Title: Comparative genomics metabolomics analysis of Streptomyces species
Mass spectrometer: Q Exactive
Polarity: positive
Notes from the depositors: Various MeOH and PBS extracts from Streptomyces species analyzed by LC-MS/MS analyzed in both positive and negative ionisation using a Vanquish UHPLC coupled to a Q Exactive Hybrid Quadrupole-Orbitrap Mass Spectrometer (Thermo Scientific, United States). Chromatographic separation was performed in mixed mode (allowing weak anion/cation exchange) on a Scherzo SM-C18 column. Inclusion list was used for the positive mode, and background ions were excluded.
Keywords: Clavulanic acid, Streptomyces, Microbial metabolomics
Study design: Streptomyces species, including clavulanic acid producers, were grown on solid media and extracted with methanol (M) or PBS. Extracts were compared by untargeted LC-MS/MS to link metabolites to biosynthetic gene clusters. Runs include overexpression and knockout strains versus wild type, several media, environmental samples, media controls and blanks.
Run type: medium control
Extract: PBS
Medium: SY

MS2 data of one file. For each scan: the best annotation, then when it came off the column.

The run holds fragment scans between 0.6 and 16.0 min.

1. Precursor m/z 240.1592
70.066:8[C4H8N+] 71.086:14[C5H11+] 91.055:4[C7H7+] 96.081:10[C6H10N+] 99.081:8[C6H11O+] 106.065:3[C7H8N+] 114.092:4[C6H12NO+] 124.076:3[C7H10NO+] 142.086:63[C7H12NO2+] 194.154:35[C12H20NO+] 240.159:100[C13H22NO3+ (precursor)]
2. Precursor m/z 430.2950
76.040:100[C2H6NO2+] 81.070:17[C6H9+] 86.097:17[C5H12N+] 93.070:15[C7H9+] 95.086:19[C7H11+] 105.070:20[C8H9+] 107.086:17[C8H11+] 116.071:23[C5H10NO2+] 119.086:18[C9H11+] 131.086:15[C10H11+] 133.101:17[C10H13+] 145.101:17[C11H13+] 147.117:28[C11H15+] 159.117:47[C12H15+] 161.133:38[C12H17+] 173.133:21[C13H17+] 199.148:18[C15H19+] 319.242:45[C24H31+] 337.253:74[C24H33O+] 355.263:49[C24H35O2+] 412.285:35[C26H38NO3+] 430.295:67[C26H40NO4+ (precursor)]
3. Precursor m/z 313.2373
71.086:30[C5H11+] 79.055:19[C6H7+] 81.071:36[C6H9+] 83.050:13[C5H7O+] 83.086:19[C6H11+] 93.070:27[C7H9+] 95.086:28[C7H11+] 97.102:24[C7H13+] 99.081:24[C6H11O+] 105.070:13[C8H9+] 107.086:26[C8H11+] 109.102:29[C8H13+] 110.097:16 121.101:13[C9H13+] 125.096:22[C8H13O+] 135.117:20[C10H15+] 141.127:68[C9H17O+] 163.112:14[C11H15O+] 169.122:24[C10H17O2+] 189.112:23[C9H17O4+] 277.216:72[C18H29O2+] 295.227:100[C18H31O3+]
4. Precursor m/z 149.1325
79.055:24[C6H7+] 81.071:59[C6H9+] 83.086:4[C6H11+] 91.055:6[C7H7+] 93.070:53[C7H9+] 95.050:3 95.086:8[C7H11+] 105.070:2[C8H9+] 107.086:49[C8H11+] 121.029:3 121.101:19[C9H13+] 149.133:100[C11H17+ (precursor)]
5. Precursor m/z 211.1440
70.066:44[C4H8N+] 81.034:8 81.071:5 83.050:4 83.086:4 86.097:61[C5H12N+] 91.055:4 95.050:6 98.061:26[C5H8NO+] 105.070:4 109.065:9 114.092:6[C6H12NO+] 127.039:10 127.087:4[C6H11N2O+] 137.060:27 138.128:10[C9H16N+] 143.082:16 155.154:4[C9H19N2+] 167.118:14 183.149:13[C10H19N2O+] 193.122:6 211.145:100[C11H19N2O2+ (precursor)]
6. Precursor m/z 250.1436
70.066:4[C4H8N+] 79.055:9[C6H7+] 81.070:38[C6H9+] 93.070:2[C7H9+] 96.081:2[C6H10N+] 109.065:34[C7H9O+] 114.055:3[C5H8NO2+] 120.081:4[C8H10N+] 122.060:5[C7H8NO+] 134.096:2[C9H12N+] 135.081:2[C9H11O+] 136.076:2[C8H10NO+] 140.071:22[C7H10NO2+] 142.086:3[C7H12NO2+] 164.071:2[C9H10NO2+] 168.066:20[C8H10NO3+] 176.143:2[C12H18N+] 180.066:4[C9H10NO3+] 180.102:2[C10H14NO2+] 204.138:11[C13H18NO+] 222.149:5[C13H20NO2+] 250.144:100[C14H20NO3+ (precursor)]
7. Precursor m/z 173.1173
81.071:15[C6H9+] 83.086:10[C6H11+] 86.097:8 90.904:18 91.055:8[C7H7+] 95.086:5[C7H11+] 98.985:7 109.102:100[C8H13+] 117.070:6 119.086:7[C9H11+] 122.019:6 131.086:9 131.930:5 145.101:5 149.940:30 150.014:5 173.118:6[C9H17O3+ (precursor)]
8. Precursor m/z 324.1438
81.034:15[C5H5O+] 86.061:10[C4H8NO+] 95.086:24[C7H11+] 96.045:11[C5H6NO+] 97.029:26[C5H5O2+] 112.040:16[C5H6NO2+] 114.055:16[C5H8NO2+] 123.081:50[C8H11O+] 124.003:21 132.066:16[C5H10NO3+] 139.039:18[C7H7O3+] 140.034:13[C6H6NO3+] 154.050:8[C7H8NO3+] 156.066:20[C7H10NO3+] 160.061:28[C6H10NO4+] 182.045:8[C8H8NO4+] 200.055:100[C8H10NO5+] 202.071:8[C8H12NO5+] 220.097:8[C12H14NO3+] 246.061:43 278.139:20[C15H20NO4+] 324.145:53[C16H22NO6+ (precursor)]
9. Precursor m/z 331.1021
81.034:21[C5H5O+] 86.097:6 97.029:10[C5H5O2+] 109.029:96[C6H5O2+] 127.039:100[C6H7O3+] 139.039:5[C7H7O3+] 169.050:24[C8H9O4+]
10. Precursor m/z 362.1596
138.055:12[C7H8NO2+] 190.123:6[C12H16NO+] 218.118:100[C13H16NO2+] 270.149:8[C17H20NO2+] 288.159:13[C17H22NO3+] 298.144:6[C18H20NO3+] 362.161:12[C19H24NO6+ (precursor)]
11. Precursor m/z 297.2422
71.086:81[C5H11+] 81.070:68[C6H9+] 85.102:30[C6H13+] 91.055:19[C7H7+] 93.070:25[C7H9+] 95.086:59[C7H11+] 99.081:85[C6H11O+] 105.070:30[C8H9+] 107.086:21[C8H11+] 109.102:24[C8H13+] 113.096:32[C7H13O+] 120.081:17 121.085:21 121.101:20[C9H13+] 133.101:19[C10H13+] 147.117:51[C11H15+] 149.133:17[C11H17+] 163.148:19[C12H19+] 165.128:19[C11H17O+] 243.211:21[C18H27+] 261.221:35[C18H29O+] 279.232:100[C18H31O2+]
12. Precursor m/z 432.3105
76.040:35[C2H6NO2+] 81.070:26[C6H9+] 93.070:17[C7H9+] 95.086:18[C7H11+] 105.070:19[C8H9+] 107.086:19[C8H11+] 119.086:16[C9H11+] 121.101:16[C9H13+] 133.101:19[C10H13+] 135.117:22[C10H15+] 145.101:13[C11H13+] 147.117:21[C11H15+] 149.132:14[C11H17+] 158.081:17[C7H12NO3+ (*C(C)CCC(=O)NCC(=O)O)] 159.117:15[C12H15+] 161.132:29[C12H17+] 175.148:18[C13H19+] 201.164:19[C15H21+] 215.179:14[C16H23+] 321.258:30[C24H33+] 339.268:47[C24H35O+] 414.300:100[C26H40NO3+]
13. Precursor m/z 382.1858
81.070:23[C6H9+] 88.040:22[C3H6NO2+] 91.055:20[C7H7+] 93.070:25[C7H9+] 95.086:100[C7H11+] 109.065:32[C7H9O+] 119.086:30[C9H11+] 126.055:25[C6H8NO2+] 138.055:31[C7H8NO2+] 142.050:70[C6H8NO3+] 145.101:19[C11H13+] 165.055:26[C9H9O3+] 191.070:73[C11H11O3+] 200.092:40[C9H14NO4+] 212.092:44[C10H14NO4+] 220.133:40[C13H18NO2+] 238.144:67[C13H20NO3+] 243.138:26[C16H19O2+] 282.097:30[C13H16NO6+] 286.092:45[C12H16NO7+] 364.175:39[C19H26NO6+] 382.186:56[C19H28NO7+ (precursor)]
14. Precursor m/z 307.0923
81.070:7[C6H9+] 93.071:6[C7H9+] 95.086:8[C7H11+] 97.029:7[C5H5O2+] 98.985:20 105.070:6[C8H9+] 113.035:56[C4H5N2O2+] 130.065:69[C9H8N+] 132.045:12[C8H6NO+] 136.039:18[C7H6NO2+] 157.076:84[C10H9N2+] 158.060:100[C10H8NO+] 175.087:49[C10H11N2O+] 179.045:11[C8H7N2O3+] 195.006:14 201.066:7[C11H9N2O2+] 243.077:13[C13H11N2O3+] 261.087:38[C13H13N2O4+] 262.957:6 289.083:10[C14H13N2O5+] 289.180:11 307.091:7[C14H15N2O6+ (precursor)]
15. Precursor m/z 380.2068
79.055:23[C6H7+] 88.040:19[C3H6NO2+] 91.055:18[C7H7+] 93.070:99[C7H9+] 95.086:35[C7H11+] 107.049:18[C7H7O+] 123.081:28[C8H11O+] 135.081:47[C9H11O+] 138.019:100[C6H4NO3+] 138.055:17[C7H8NO2+] 156.029:38[C6H6NO4+] 161.060:20[C10H9O2+] 179.070:19[C10H11O3+] 200.092:20[C9H14NO4+] 202.107:21[C9H16NO4+] 218.118:89[C13H16NO2+] 234.112:42[C13H16NO3+] 236.128:29[C13H18NO3+] 256.118:25[C12H18NO5+] 334.201:29[C19H28NO4+] 362.159:25 380.208:21[C20H30NO6+ (precursor)]
16. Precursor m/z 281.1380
81.034:6[C5H5O+] 83.050:13[C5H7O+] 85.029:13[C4H5O2+] 91.040:8[C3H7O3+] 91.055:6[C7H7+] 105.070:5[C8H9+] 107.086:70[C8H11+] 111.044:11[C6H7O2+] 119.086:10[C9H11+] 129.055:9[C6H9O3+] 135.081:100[C9H11O+] 147.065:7[C6H11O4+] 281.135:4
17. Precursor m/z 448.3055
76.040:33[C2H6NO2+] 95.086:11[C7H11+] 105.070:11[C8H9+] 107.086:11[C8H11+] 119.086:10[C9H11+] 133.101:10[C10H13+] 145.101:12[C11H13+] 157.101:14[C12H13+] 158.081:18[C7H12NO3+ (*C(C)CCC(=O)NCC(=O)O)] 159.117:14[C12H15+] 171.117:11[C13H15+] 185.133:10[C14H17+] 199.148:15[C15H19+] 209.133:33[C16H17+] 211.148:11[C16H19+] 213.164:19[C16H21+] 227.143:19[C16H19O+] 227.179:12[C17H23+] 319.242:39[C24H31+] 337.253:63[C24H33O+] 412.285:100[C26H38NO3+] 430.295:15[C26H40NO4+]
18. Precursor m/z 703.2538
70.066:8[C4H8N+] 72.081:13[C4H10N+] 98.060:7[C5H8NO+] 100.076:12[C5H10NO+] 111.045:14 140.070:10[C7H10NO2+] 144.082:5 168.063:13 182.081:15[C9H12NO3+] 184.097:7[C9H14NO3+] 185.042:27 208.113:6 253.067:9 284.110:18 310.123:7 337.236:6 370.151:11 389.146:13 398.143:21 514.191:10 515.222:65 659.263:100[C31H37F2N6O8+]
19. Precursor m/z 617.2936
70.066:2[C4H8N+] 72.082:3[C4H10N+] 86.097:3[C5H12N+] 100.077:2[C5H10NO+] 105.071:2[C8H9+] 120.081:2[C8H10N+] 178.085:4 188.069:6[C9H11NNaO2+] 206.079:3[C9H13NNaO3+] 224.090:13[C9H15NNaO4+] 277.152:7[C13H22N2NaO3+] 287.139:2[C16H19N2O3+] 296.112:3 323.158:35 356.133:5[C14H20N4O7+•] 424.221:6[C22H31N3NaO4+] 452.220:2 470.160:2[C26H25NNaO6+] 470.226:39[C23H33N3NaO6+] 473.212:9 573.263:15 617.296:100[C32H42N4NaO7+ (precursor)]
20. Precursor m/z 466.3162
76.040:24[C2H6NO2+] 81.070:8[C6H9+] 95.086:10[C7H11+] 105.070:9[C8H9+] 107.086:10[C8H11+] 119.086:9[C9H11+] 133.101:9[C10H13+] 145.101:10[C11H13+] 157.101:10[C12H13+] 158.081:15[C7H12NO3+ (*C(C)CCC(=O)NCC(=O)O)] 159.117:12[C12H15+] 185.133:9[C14H17+] 199.148:12[C15H19+] 209.133:28[C16H17+] 211.148:9[C16H19+] 213.164:15[C16H21+] 227.143:18[C16H19O+] 227.179:11 319.242:34[C24H31+] 337.253:59[C24H33O+] 412.285:100[C26H38NO3+] 430.295:18[C26H40NO4+]
21. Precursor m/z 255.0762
181.076:25[C12H9N2+] 185.008:8 209.071:6[C13H9N2O+] 227.082:100[C13H11N2O2+] 255.078:73[C14H11N2O3+ (precursor)]

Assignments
1 (240.1592): Ion C13H22NO3+, likely [M+H]+ of C13H21NO3; structure open. Likely class: Carboxylic acids and derivatives. (p = 0.72). Elutes at 10.98 min.
2 (430.2950): Ion formula C26H40NO4+; adduct and structure open. Likely class: Steroids and steroid derivatives. Elutes at 10.53 min.
3 (313.2373): Ion formula C18H33O4+; adduct and structure open. (p = 1.00). Elutes at 10.37 min.
4 (149.1325): Ion formula C11H17+; adduct and structure open. (p = 1.00). Elutes at 10.35 min.
5 (211.1440): Level 3: C11H18N2O2 | [M+H]+ | Cyclo(proline-leucine) or isomer | CC(C)CC1NC(=O)C2CCCN2C1=O. Belongs to Organic acids and derivatives / Carboxylic acids and derivatives. Elutes at 10.35 min.
6 (250.1436): Ion formula C14H20NO3+; adduct and structure open. Likely class: Carboxylic acids and derivatives. (p = 1.00). Elutes at 11.30 min.
7 (173.1173): Ion C9H17O3+, likely [M+H]+ of C9H16O3; structure open. Elutes at 10.26 min.
Chance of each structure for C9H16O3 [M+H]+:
Hexacyclonate, O=C(O)CC1(CO)CCCCC1 (0.25)
2-hydroxy-1,2,3-trimethylcyclopentane-1-carboxylic acid, CC1CCC(C)(C(=O)O)C1(C)O (0.03)
none of these (0.72)
8 (324.1438): Ion C16H22NO6+, likely [M+H]+ of C16H21NO6; structure open. Elutes at 10.93 min.
Chance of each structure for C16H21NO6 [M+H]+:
CCCC=CC=CC(O)=C1C(=O)NC(CC(C)(O)C(=O)O)C1=O (in silico) (0.23)
none of these (0.77)
9 (331.1021): Ion formula C14H19O9+; adduct and structure open. Likely class: Carboxylic acids and derivatives. Elutes at 10.52 min.
Chance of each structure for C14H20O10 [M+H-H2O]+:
CC(=O)OCC1OC(O)C(OC(C)=O)C(OC(C)=O)C1OC(C)=O (0.18)
none of these (0.82)
10 (362.1596): Ion formula C19H24NO6+; adduct and structure open. Elutes at 10.91 min.
11 (297.2422): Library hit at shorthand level: FA 18:1;O2 | C18H34O4 | [M+H-H2O]+. (fatty acid). Elutes at 11.35 min.
12 (432.3105): Glycoursodeoxycholic acid, C26H43NO5, [M+H-H2O]+, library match (level 2). SMILES CC(CCC(=O)NCC(=O)O)C1CCC2C3C(O)CC4CC(O)CCC4(C)C3CCC12C. Class: Steroids and steroid derivatives. Elutes at 10.93 min.
13 (382.1858): Ion formula C19H28NO7+; adduct and structure open. Elutes at 10.77 min.
14 (307.0923): Level 4: C14H14N2O6 | [M+H]+. Elutes at 11.35 min.
15 (380.2068): Level 4: C20H29NO6 | [M+H]+. Elutes at 10.88 min.
16 (281.1380): Ion formula C15H21O5+; adduct and structure open. Elutes at 11.22 min.
Chance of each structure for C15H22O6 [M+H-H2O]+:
Cc1ccc(C2OC(CO)C(O)C(C(O)CO)O2)cc1C (0.09)
Cc1ccc(C2OCC(O)C(C(O)C(O)CO)O2)c(C)c1 (0.05)
none of these (0.86)
17 (448.3055): Putatively glycocholic acid (C26H43NO6, [M+H-H2O]+): CC(CCC(=O)NCC(=O)O)C1CCC2C3C(O)CC4CC(O)CCC4(C)C3CC(O)C12C. Belongs to Lipids and lipid-like molecules > Steroids and steroid derivatives. Elutes at 11.06 min.
18 (703.2538): Ion C32H37F2N6O10+; neutral C32H36F2N6O10, RDBE 17; structure open. Elutes at 11.34 min.
19 (617.2936): Ion C32H42N4NaO7+, likely [M+Na]+ of C32H42N4O7; structure open. Likely class: Carboxylic acids and derivatives. (p = 0.94). Elutes at 11.24 min.
20 (466.3162): glycocholic acid, C26H43NO6, [M+H]+, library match (level 2). SMILES CC(CCC(=O)NCC(=O)O)C1CCC2C3C(O)CC4CC(O)CCC4(C)C3CC(O)C12C. (Steroids and steroid derivatives). Elutes at 11.05 min.
21 (255.0762): Ion formula C14H11N2O3+; adduct and structure open. Elutes at 10.55 min.
